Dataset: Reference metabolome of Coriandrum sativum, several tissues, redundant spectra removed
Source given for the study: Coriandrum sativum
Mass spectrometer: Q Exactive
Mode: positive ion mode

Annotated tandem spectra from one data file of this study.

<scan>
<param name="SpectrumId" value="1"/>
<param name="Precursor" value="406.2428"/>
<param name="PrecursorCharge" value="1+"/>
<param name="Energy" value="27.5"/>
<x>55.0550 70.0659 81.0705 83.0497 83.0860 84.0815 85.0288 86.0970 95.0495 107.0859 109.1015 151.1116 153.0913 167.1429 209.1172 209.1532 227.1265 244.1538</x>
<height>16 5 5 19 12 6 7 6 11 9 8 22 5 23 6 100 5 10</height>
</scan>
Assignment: Ion formula C19H36NO8+; adduct and structure open.
Assigned peaks: 55.0550 C4H7+ | 81.0705 C6H9+ | 83.0497 C5H7O+ | 83.0860 C6H11+ | 85.0288 C4H5O2+ | 95.0495 C6H7O+ | 107.0859 C8H11+ | 109.1015 C8H13+ | 151.1116 C10H15O+ | 153.0913 C9H13O2+ | 167.1429 C11H19O+ | 209.1172 C12H17O3+ | 209.1532 C13H21O2+ | 244.1538 C12H22NO4+

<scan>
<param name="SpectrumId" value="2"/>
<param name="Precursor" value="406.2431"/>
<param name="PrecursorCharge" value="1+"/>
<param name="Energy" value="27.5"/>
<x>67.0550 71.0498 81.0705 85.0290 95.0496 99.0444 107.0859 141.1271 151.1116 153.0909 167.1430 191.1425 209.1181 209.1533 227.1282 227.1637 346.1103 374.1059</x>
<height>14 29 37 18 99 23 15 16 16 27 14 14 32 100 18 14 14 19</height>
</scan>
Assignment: Ion C19H36NO8+, likely [M+NH4]+ of C19H32O8; structure open.
Assigned peaks: 67.0550 C5H7+ | 71.0498 C4H7O+ | 81.0705 C6H9+ | 85.0290 C4H5O2+ | 95.0496 C6H7O+ | 99.0444 C5H7O2+ | 107.0859 C8H11+ | 141.1271 C9H17O+ | 151.1116 C10H15O+ | 153.0909 C9H13O2+ | 167.1430 C11H19O+ | 191.1425 C13H19O+ | 209.1181 C12H17O3+ | 209.1533 C13H21O2+ | 227.1282 C12H19O4+ | 227.1637 C13H23O3+

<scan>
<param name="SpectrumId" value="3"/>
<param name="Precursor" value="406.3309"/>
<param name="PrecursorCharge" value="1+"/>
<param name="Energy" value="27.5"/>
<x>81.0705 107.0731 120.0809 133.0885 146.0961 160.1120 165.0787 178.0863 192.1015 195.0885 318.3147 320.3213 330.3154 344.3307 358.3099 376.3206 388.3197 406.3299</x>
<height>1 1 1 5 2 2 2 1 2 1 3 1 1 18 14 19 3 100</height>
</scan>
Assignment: Ion C25H44NO3+, likely [M+H]+ of C25H43NO3; structure open.
Assigned peaks: 81.0705 C6H9+ | 120.0809 C8H10N+ | 146.0961 C10H12N+ | 160.1120 C11H14N+ | 165.0787 C9H11NO2+• | 178.0863 C10H12NO2+ | 192.1015 C11H14NO2+ | 318.3147 C22H40N+ (loss of C3H4O3) | 330.3154 C23H40N+ (loss of C2H4O3) | 344.3307 C24H42N+ (loss of CH2O3) | 358.3099 C24H40NO+ (loss of CH4O2) | 376.3206 C24H42NO2+ (loss of CH2O) | 406.3299 C25H44NO3+ precursor

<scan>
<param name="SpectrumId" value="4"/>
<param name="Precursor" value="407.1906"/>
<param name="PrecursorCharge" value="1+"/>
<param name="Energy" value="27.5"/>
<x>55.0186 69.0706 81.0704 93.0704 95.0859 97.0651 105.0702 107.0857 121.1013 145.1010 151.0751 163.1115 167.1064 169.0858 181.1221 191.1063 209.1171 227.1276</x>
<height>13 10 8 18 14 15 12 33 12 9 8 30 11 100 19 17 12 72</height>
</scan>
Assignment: Ion C18H31O10+, likely [M+H]+ of C18H30O10; structure open.
Assigned peaks: 55.0186 C3H3O+ | 69.0706 C5H9+ | 81.0704 C6H9+ | 93.0704 C7H9+ | 95.0859 C7H11+ | 97.0651 C6H9O+ | 105.0702 C8H9+ | 107.0857 C8H11+ | 121.1013 C9H13+ | 145.1010 C11H13+ | 151.0751 C9H11O2+ | 163.1115 C11H15O+ | 167.1064 C10H15O2+ | 169.0858 C9H13O3+ | 181.1221 C11H17O2+ | 191.1063 C12H15O2+ | 209.1171 C12H17O3+ | 227.1276 C12H19O4+

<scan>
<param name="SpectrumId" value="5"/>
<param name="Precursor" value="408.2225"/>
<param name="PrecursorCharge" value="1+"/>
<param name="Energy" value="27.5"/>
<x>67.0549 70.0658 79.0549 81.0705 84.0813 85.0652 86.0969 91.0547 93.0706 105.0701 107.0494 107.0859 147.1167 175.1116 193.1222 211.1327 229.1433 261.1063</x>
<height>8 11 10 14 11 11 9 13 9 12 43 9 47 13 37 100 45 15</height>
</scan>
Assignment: Ion C18H34NO9+, likely [M+NH4]+ of C18H30O9; structure open.
Assigned peaks: 67.0549 C5H7+ | 79.0549 C6H7+ | 81.0705 C6H9+ | 85.0652 C5H9O+ | 91.0547 C7H7+ | 93.0706 C7H9+ | 105.0701 C8H9+ | 107.0494 C7H7O+ | 107.0859 C8H11+ | 147.1167 C11H15+ | 175.1116 C12H15O+ | 193.1222 C12H17O2+ | 211.1327 C12H19O3+ | 229.1433 C12H21O4+

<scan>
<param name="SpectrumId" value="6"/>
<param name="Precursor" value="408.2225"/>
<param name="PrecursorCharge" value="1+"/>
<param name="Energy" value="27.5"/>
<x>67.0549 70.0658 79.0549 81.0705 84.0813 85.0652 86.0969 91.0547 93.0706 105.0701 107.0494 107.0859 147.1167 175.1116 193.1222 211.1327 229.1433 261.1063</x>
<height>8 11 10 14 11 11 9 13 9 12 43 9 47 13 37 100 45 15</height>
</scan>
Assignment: Ion C18H34NO9+, likely [M+NH4]+ of C18H30O9; structure open.
Assigned peaks: 67.0549 C5H7+ | 79.0549 C6H7+ | 81.0705 C6H9+ | 85.0652 C5H9O+ | 91.0547 C7H7+ | 93.0706 C7H9+ | 105.0701 C8H9+ | 107.0494 C7H7O+ | 107.0859 C8H11+ | 147.1167 C11H15+ | 175.1116 C12H15O+ | 193.1222 C12H17O2+ | 211.1327 C12H19O3+ | 229.1433 C12H21O4+

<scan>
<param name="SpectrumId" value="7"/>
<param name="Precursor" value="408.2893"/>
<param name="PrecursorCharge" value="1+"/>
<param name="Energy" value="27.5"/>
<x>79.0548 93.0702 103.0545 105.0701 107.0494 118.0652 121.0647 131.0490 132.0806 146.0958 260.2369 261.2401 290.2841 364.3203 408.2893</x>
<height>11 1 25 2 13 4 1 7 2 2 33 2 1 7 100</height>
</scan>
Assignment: Ion formula C27H38NO2+; adduct and structure open.
Assigned peaks: 79.0548 C6H7+ | 93.0702 C7H9+ | 103.0545 C8H7+ | 105.0701 C8H9+ | 107.0494 C7H7O+ | 118.0652 C8H8N+ | 121.0647 C8H9O+ | 131.0490 C9H7O+ | 132.0806 C9H10N+ | 146.0958 C10H12N+ | 260.2369 C18H30N+ | 408.2893 C27H38NO2+ precursor

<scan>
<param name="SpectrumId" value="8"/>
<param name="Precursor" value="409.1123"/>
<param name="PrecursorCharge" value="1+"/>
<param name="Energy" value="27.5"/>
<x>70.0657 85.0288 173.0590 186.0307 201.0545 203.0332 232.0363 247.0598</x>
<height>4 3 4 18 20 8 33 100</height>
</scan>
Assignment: Ion C19H21O10+, likely [M+H]+ of C19H20O10; structure open.
Assigned peaks: 186.0307 C11H6O3+• | 201.0545 C12H9O3+ | 203.0332 C11H7O4+ | 232.0363 C12H8O5+• | 247.0598 C13H11O5+
Structure candidates for C19H20O10 [M+H]+, most likely first: khelloside, COc1c2ccoc2cc2oc(COC3OC(CO)C(O)C(O)C3O)cc(=O)c12 0.26 | none of these 0.74

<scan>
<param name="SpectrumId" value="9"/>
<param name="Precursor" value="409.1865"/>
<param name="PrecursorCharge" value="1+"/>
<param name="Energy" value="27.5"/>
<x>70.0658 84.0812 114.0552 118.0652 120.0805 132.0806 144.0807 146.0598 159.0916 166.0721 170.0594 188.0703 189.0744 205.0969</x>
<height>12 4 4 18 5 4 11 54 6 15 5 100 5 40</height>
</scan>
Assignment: Ion formula C22H25N4O4+; adduct and structure open.
Assigned peaks: 70.0658 C4H8N+ | 118.0652 C8H8N+ | 120.0805 C8H10N+ | 132.0806 C9H10N+ | 144.0807 C10H10N+ | 146.0598 C9H8NO+ | 159.0916 C10H11N2+ | 170.0594 C11H8NO+ | 188.0703 C11H10NO2+ | 205.0969 C11H13N2O2+
Structure candidates for C11H12N2O2 [2M+H]+, most likely first: Tryptophan, NC(Cc1c[nH]c2ccccc12)C(=O)O 0.30 | none of these 0.70

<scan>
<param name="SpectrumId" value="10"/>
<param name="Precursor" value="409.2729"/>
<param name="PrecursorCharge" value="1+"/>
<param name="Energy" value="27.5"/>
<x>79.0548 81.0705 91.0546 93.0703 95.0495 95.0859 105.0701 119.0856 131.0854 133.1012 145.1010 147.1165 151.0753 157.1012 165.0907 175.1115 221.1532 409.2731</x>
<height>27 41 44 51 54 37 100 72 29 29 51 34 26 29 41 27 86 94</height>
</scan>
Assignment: Ion formula C27H37O3+; adduct and structure open.
Assigned peaks: 79.0548 C6H7+ | 81.0705 C6H9+ | 91.0546 C7H7+ | 93.0703 C7H9+ | 95.0495 C6H7O+ | 95.0859 C7H11+ | 105.0701 C8H9+ | 119.0856 C9H11+ | 131.0854 C10H11+ | 133.1012 C10H13+ | 145.1010 C11H13+ | 147.1165 C11H15+ | 151.0753 C9H11O2+ | 157.1012 C12H13+ | 165.0907 C10H13O2+ | 175.1115 C12H15O+ | 221.1532 C14H21O2+ | 409.2731 C27H37O3+ precursor

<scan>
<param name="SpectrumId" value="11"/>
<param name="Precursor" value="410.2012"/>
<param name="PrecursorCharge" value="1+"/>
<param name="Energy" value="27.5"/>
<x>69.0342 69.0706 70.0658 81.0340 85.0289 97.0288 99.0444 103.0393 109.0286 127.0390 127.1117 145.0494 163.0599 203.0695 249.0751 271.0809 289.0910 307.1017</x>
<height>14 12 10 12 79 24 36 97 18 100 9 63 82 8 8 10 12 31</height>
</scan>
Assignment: Ion C17H32NO10+, likely [M+NH4]+ of C17H28O10; structure open.
Assigned peaks: 69.0342 C4H5O+ | 69.0706 C5H9+ | 81.0340 C5H5O+ | 85.0289 C4H5O2+ | 97.0288 C5H5O2+ | 99.0444 C5H7O2+ | 103.0393 C4H7O3+ | 109.0286 C6H5O2+ | 127.0390 C6H7O3+ | 127.1117 C8H15O+ | 145.0494 C6H9O4+ | 163.0599 C6H11O5+ | 307.1017 C12H19O9+
Structure candidates for C17H28O10 [M+NH4]+, most likely first: C=C(C)CCOC1OC(COC(=O)CC(C)(O)CC(=O)O)C(O)C(O)C1O (in silico) 0.17 | none of these 0.83

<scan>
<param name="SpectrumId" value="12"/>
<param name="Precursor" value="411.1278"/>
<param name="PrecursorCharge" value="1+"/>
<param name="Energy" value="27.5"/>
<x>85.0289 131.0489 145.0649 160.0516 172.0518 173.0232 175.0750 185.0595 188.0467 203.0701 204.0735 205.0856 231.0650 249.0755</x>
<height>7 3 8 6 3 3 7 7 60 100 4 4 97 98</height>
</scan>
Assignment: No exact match. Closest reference: Torachrysone 8-O-Glucoside, COc1cc(OC2OC(CO)C(O)C(O)C2O)c2c(O)c(C(C)=O)c(C)cc2c1 ([M+H]+ 409.1493), shifted by +1.9793 (+O -CH2). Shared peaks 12, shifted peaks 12. Likely C19H22O10, observed as [M+H]+. The link is tentative.
Assigned peaks: 85.0289 C4H5O2+ | 131.0489 C9H7O+ | 145.0649 C10H9O+ | 175.0750 C11H11O2+ | 185.0595 C12H9O2+ | 188.0467 C11H8O3+• | 203.0701 C12H11O3+ | 205.0856 C12H13O3+ | 231.0650 C13H11O4+ | 249.0755 C13H13O5+

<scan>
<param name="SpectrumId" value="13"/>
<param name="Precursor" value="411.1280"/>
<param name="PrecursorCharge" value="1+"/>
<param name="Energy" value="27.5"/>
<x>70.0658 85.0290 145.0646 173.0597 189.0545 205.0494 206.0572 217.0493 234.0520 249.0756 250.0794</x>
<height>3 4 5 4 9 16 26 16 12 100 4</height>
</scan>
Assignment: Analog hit: sec-o-Glucosylhamaudol | Cc1cc(=O)c2c(O)c3c(cc2o1)OC(C)(C)C(OC1OC(CO)C(O)C(O)C1O)C3 | [M+H]+ | delta -28.0313 | -C2H4. (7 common, 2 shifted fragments) Likely C19H22O10, observed as [M+H]+. The scaffold is a hypothesis.
Assigned peaks: 85.0290 C4H5O2+ | 189.0545 C11H9O3+ | 205.0494 C11H9O4+ | 217.0493 C12H9O4+ | 249.0756 C13H13O5+

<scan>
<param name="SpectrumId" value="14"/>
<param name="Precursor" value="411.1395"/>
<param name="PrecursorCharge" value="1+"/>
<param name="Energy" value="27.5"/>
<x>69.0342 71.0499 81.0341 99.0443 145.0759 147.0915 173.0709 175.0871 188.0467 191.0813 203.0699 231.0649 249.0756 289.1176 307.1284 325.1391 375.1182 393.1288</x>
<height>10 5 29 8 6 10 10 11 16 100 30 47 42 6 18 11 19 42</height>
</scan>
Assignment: Best formula C18H22N2O9 as [M+H]+; not identified further.
Assigned peaks: 69.0342 C4H5O+ | 71.0499 C4H7O+ | 81.0341 C5H5O+ | 99.0443 C5H7O2+ | 145.0759 C9H9N2+ | 147.0915 C9H11N2+ | 173.0709 C10H9N2O+ | 175.0871 C10H11N2O+ | 188.0467 C11H8O3+• | 191.0813 C10H11N2O2+ | 203.0699 C12H11O3+ | 231.0649 C13H11O4+ | 249.0756 C13H13O5+ | 289.1176 C15H17N2O4+ | 307.1284 C15H19N2O5+ | 325.1391 C15H21N2O6+ (loss of C3H2O3) | 375.1182 C18H19N2O7+ (loss of 2 H2O) | 393.1288 C18H21N2O8+ (loss of H2O)

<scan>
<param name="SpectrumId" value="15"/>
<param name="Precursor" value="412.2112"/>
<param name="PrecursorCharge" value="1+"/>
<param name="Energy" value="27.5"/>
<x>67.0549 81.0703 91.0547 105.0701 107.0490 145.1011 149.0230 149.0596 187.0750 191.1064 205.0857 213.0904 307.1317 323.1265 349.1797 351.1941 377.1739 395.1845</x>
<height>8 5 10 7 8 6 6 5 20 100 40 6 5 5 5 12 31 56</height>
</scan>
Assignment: Ion C24H30NO5+, likely [M+NH4]+ of C24H26O5; structure open.
Assigned peaks: 67.0549 C5H7+ | 81.0703 C6H9+ | 91.0547 C7H7+ | 105.0701 C8H9+ | 107.0490 C7H7O+ | 145.1011 C11H13+ | 149.0230 C8H5O3+ | 149.0596 C9H9O2+ | 187.0750 C12H11O2+ | 191.1064 C12H15O2+ | 205.0857 C12H13O3+ | 213.0904 C14H13O2+ | 349.1797 C23H25O3+ (loss of CH5NO2) | 377.1739 C24H25O4+ (loss of H2O + NH3) | 395.1845 C24H27O5+ (loss of NH3)

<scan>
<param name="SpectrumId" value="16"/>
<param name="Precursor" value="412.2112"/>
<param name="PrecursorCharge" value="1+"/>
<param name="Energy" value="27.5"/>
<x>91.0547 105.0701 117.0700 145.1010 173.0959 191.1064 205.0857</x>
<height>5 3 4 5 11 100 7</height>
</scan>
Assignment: Ion formula C24H30NO5+; adduct and structure open.
Assigned peaks: 91.0547 C7H7+ | 117.0700 C9H9+ | 145.1010 C11H13+ | 173.0959 C12H13O+ | 191.1064 C12H15O2+ | 205.0857 C12H13O3+

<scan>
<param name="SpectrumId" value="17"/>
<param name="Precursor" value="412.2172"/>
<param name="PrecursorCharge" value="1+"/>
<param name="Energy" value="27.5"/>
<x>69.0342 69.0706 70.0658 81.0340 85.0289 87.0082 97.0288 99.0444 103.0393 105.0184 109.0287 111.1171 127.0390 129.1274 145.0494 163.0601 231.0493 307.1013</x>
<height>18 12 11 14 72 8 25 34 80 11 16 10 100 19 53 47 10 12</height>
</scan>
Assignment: Ion C17H34NO10+, likely [M+NH4]+ of C17H30O10; structure open.
Assigned peaks: 69.0342 C4H5O+ | 69.0706 C5H9+ | 81.0340 C5H5O+ | 85.0289 C4H5O2+ | 87.0082 C3H3O3+ | 97.0288 C5H5O2+ | 99.0444 C5H7O2+ | 103.0393 C4H7O3+ | 105.0184 C3H5O4+ | 109.0287 C6H5O2+ | 111.1171 C8H15+ | 127.0390 C6H7O3+ | 129.1274 C8H17O+ | 145.0494 C6H9O4+ | 163.0601 C6H11O5+
Structure candidates for C17H30O10 [M+NH4]+, most likely first: CCCC(C)OC1OC(COC(=O)CC(C)(O)CC(=O)O)C(O)C(O)C1O 0.24 | CC(C)CCOC1OC(COC(=O)CC(C)(O)CC(=O)O)C(O)C(O)C1O (in silico) 0.03 | none of these 0.73

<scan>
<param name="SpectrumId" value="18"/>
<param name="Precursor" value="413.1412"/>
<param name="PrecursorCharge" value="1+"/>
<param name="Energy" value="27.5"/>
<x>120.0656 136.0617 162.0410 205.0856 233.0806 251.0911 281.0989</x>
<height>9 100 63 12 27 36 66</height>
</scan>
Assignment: Tentative: N6-Threonylcarbamoyladenosine (C15H20N6O8, [M+H]+), CC(O)C(NC(=O)Nc1ncnc2c1ncn2C1OC(CO)C(O)C1O)C(=O)O, or a close isomer.
Assigned peaks: 120.0656 C4H10NO3+ | 136.0617 C5H6N5+ | 162.0410 C6H4N5O+

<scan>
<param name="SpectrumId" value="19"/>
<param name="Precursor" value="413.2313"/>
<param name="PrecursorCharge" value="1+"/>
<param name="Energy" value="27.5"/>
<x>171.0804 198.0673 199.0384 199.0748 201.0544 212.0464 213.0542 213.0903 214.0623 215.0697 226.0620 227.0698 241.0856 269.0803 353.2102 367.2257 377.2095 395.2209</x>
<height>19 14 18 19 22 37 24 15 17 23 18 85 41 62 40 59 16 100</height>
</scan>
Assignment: Ion formula C25H33O5+; adduct and structure open.
Assigned peaks: 171.0804 C12H11O+ | 198.0673 C13H10O2+• | 199.0384 C12H7O3+ | 199.0748 C13H11O2+ | 201.0544 C12H9O3+ | 212.0464 C13H8O3+• | 213.0542 C13H9O3+ | 213.0903 C14H13O2+ | 214.0623 C13H10O3+• | 215.0697 C13H11O3+ | 226.0620 C14H10O3+• | 227.0698 C14H11O3+ | 241.0856 C15H13O3+ | 269.0803 C16H13O4+ | 353.2102 C23H29O3+ (loss of C2H4O2) | 367.2257 C24H31O3+ (loss of CH2O2) | 395.2209 C25H31O4+ (loss of H2O)

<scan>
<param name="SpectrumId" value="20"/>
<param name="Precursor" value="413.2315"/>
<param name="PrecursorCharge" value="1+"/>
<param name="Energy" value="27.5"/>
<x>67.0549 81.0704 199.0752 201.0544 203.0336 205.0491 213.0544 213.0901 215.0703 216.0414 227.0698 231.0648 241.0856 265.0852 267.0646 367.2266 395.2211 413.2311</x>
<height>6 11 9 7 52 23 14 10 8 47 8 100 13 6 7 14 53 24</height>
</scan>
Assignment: Ion formula C25H33O5+; adduct and structure open.
Assigned peaks: 67.0549 C5H7+ | 81.0704 C6H9+ | 199.0752 C13H11O2+ | 201.0544 C12H9O3+ | 203.0336 C11H7O4+ | 205.0491 C11H9O4+ | 213.0544 C13H9O3+ | 215.0703 C13H11O3+ | 216.0414 C12H8O4+• | 227.0698 C14H11O3+ | 231.0648 C13H11O4+ | 241.0856 C15H13O3+ | 367.2266 C24H31O3+ (loss of CH2O2) | 395.2211 C25H31O4+ (loss of H2O) | 413.2311 C25H33O5+ precursor

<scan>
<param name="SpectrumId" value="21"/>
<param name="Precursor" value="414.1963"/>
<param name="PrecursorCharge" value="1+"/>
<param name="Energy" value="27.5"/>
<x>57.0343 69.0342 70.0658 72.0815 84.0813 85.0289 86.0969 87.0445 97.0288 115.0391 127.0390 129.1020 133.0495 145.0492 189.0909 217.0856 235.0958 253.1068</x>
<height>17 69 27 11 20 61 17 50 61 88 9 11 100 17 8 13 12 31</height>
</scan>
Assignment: Ion formula C16H32NO11+; adduct and structure open.
Assigned peaks: 57.0343 C3H5O+ | 69.0342 C4H5O+ | 85.0289 C4H5O2+ | 87.0445 C4H7O2+ | 97.0288 C5H5O2+ | 115.0391 C5H7O3+ | 127.0390 C6H7O3+ | 133.0495 C5H9O4+ | 145.0492 C6H9O4+ | 189.0909 C12H13O2+ | 217.0856 C13H13O3+ | 253.1068 C13H17O5+

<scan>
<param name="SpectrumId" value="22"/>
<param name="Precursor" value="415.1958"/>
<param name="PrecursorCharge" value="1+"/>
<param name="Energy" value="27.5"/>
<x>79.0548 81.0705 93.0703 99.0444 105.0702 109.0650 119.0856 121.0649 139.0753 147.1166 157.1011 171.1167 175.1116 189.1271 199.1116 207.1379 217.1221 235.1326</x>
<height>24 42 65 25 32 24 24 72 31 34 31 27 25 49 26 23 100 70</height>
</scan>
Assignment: Ion formula C20H31O9+; adduct and structure open.
Assigned peaks: 79.0548 C6H7+ | 81.0705 C6H9+ | 93.0703 C7H9+ | 99.0444 C5H7O2+ | 105.0702 C8H9+ | 109.0650 C7H9O+ | 119.0856 C9H11+ | 121.0649 C8H9O+ | 139.0753 C8H11O2+ | 147.1166 C11H15+ | 157.1011 C12H13+ | 171.1167 C13H15+ | 175.1116 C12H15O+ | 189.1271 C13H17O+ | 199.1116 C14H15O+ | 207.1379 C13H19O2+ | 217.1221 C14H17O2+ | 235.1326 C14H19O3+

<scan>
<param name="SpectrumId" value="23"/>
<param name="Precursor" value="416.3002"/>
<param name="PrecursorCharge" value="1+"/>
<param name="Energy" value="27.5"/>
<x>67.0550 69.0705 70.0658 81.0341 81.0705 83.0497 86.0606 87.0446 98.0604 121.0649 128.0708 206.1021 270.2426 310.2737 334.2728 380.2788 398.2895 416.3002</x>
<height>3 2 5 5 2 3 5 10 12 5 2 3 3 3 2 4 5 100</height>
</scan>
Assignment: C22H42NO6+ fits the precursor and fragments; [M+H]+ of C22H41NO6. Structure not assigned.
Assigned peaks: 67.0550 C5H7+ | 69.0705 C5H9+ | 70.0658 C4H8N+ | 81.0341 C5H5O+ | 81.0705 C6H9+ | 83.0497 C5H7O+ | 86.0606 C4H8NO+ | 87.0446 C4H7O2+ | 98.0604 C5H8NO+ | 121.0649 C8H9O+ | 128.0708 C6H10NO2+ | 206.1021 C8H16NO5+ | 270.2426 C16H32NO2+ | 310.2737 C19H36NO2+ | 380.2788 C22H38NO4+ (loss of 2 H2O) | 398.2895 C22H40NO5+ (loss of H2O) | 416.3002 C22H42NO6+ precursor

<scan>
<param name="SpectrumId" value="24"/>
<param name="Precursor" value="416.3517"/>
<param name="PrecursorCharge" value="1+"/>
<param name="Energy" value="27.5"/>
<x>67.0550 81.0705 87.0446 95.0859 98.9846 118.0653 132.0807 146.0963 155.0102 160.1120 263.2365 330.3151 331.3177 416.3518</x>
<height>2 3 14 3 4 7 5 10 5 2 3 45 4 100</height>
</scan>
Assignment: Ion formula C27H46NO2+; adduct and structure open.
Assigned peaks: 67.0550 C5H7+ | 81.0705 C6H9+ | 87.0446 C4H7O2+ | 95.0859 C7H11+ | 118.0653 C8H8N+ | 132.0807 C9H10N+ | 146.0963 C10H12N+ | 263.2365 C18H31O+ | 330.3151 C23H40N+ (loss of C4H6O2) | 416.3518 C27H46NO2+ precursor

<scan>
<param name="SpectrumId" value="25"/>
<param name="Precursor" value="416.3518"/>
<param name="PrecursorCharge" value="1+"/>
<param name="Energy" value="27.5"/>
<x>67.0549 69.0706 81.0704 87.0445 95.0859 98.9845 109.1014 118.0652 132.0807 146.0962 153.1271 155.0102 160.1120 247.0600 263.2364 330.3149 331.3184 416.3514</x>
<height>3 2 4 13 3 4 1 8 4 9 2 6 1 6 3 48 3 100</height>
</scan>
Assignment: Ion formula C27H46NO2+; adduct and structure open.
Assigned peaks: 67.0549 C5H7+ | 69.0706 C5H9+ | 81.0704 C6H9+ | 87.0445 C4H7O2+ | 95.0859 C7H11+ | 118.0652 C8H8N+ | 132.0807 C9H10N+ | 146.0962 C10H12N+ | 153.1271 C10H17O+ | 263.2364 C18H31O+ | 330.3149 C23H40N+ (loss of C4H6O2) | 416.3514 C27H46NO2+ precursor

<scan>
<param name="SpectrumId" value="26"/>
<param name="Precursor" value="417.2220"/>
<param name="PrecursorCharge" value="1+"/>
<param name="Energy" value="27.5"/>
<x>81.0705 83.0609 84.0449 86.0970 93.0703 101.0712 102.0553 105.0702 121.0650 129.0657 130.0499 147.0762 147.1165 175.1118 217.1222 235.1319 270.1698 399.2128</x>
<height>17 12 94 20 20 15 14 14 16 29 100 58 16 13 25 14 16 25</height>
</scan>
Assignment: Ion C19H33N2O8+, likely [M+H]+ of C19H32N2O8; structure open.
Assigned peaks: 81.0705 C6H9+ | 83.0609 C4H7N2+ | 84.0449 C4H6NO+ | 86.0970 C5H12N+ | 93.0703 C7H9+ | 101.0712 C4H9N2O+ | 102.0553 C4H8NO2+ | 105.0702 C8H9+ | 121.0650 C8H9O+ | 129.0657 C5H9N2O2+ | 130.0499 C5H8NO3+ | 147.0762 C5H11N2O3+ | 147.1165 C11H15+ | 175.1118 C12H15O+ | 217.1222 C14H17O2+ | 270.1698 C14H24NO4+ | 399.2128 C19H31N2O7+ (loss of H2O)

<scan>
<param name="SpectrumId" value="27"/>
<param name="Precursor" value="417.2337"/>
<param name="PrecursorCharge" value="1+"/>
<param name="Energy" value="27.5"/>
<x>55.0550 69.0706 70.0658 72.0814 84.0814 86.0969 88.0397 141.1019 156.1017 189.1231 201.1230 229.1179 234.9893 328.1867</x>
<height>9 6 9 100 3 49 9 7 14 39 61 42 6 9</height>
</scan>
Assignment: Ion C18H33N4O7+, likely [M+H]+ of C18H32N4O7; structure open. Class: Polypeptides.
Assigned peaks: 55.0550 C4H7+ | 69.0706 C5H9+ | 70.0658 C4H8N+ | 72.0814 C4H10N+ | 86.0969 C5H12N+ | 88.0397 C3H6NO2+ | 141.1019 C7H13N2O+ | 156.1017 C8H14NO2+ | 189.1231 C8H17N2O3+ | 201.1230 C9H17N2O3+ | 229.1179 C10H17N2O4+ | 328.1867 C15H26N3O5+ (loss of C3H7NO2)

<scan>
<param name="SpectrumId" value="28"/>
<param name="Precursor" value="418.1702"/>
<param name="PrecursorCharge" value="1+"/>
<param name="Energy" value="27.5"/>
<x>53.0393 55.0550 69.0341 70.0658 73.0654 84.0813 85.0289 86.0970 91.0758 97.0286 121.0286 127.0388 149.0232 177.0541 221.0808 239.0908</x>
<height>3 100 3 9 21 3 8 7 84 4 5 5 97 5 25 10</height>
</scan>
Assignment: Ion C18H28NO10+, likely [M+NH4]+ of C18H24O10; structure open.
Assigned peaks: 55.0550 C4H7+ | 73.0654 C4H9O+ | 85.0289 C4H5O2+ | 91.0758 C4H11O2+ | 97.0286 C5H5O2+ | 121.0286 C7H5O2+ | 127.0388 C6H7O3+ | 149.0232 C8H5O3+ | 177.0541 C10H9O3+ | 221.0808 C12H13O4+ | 239.0908 C12H15O5+

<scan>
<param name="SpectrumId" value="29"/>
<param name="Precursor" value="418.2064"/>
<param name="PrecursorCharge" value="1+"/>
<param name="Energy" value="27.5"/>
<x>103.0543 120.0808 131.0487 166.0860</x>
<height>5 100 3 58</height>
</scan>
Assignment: Level 4: C19H32NO9+.
Assigned peaks: 103.0543 C8H7+ | 166.0860 C9H12NO2+
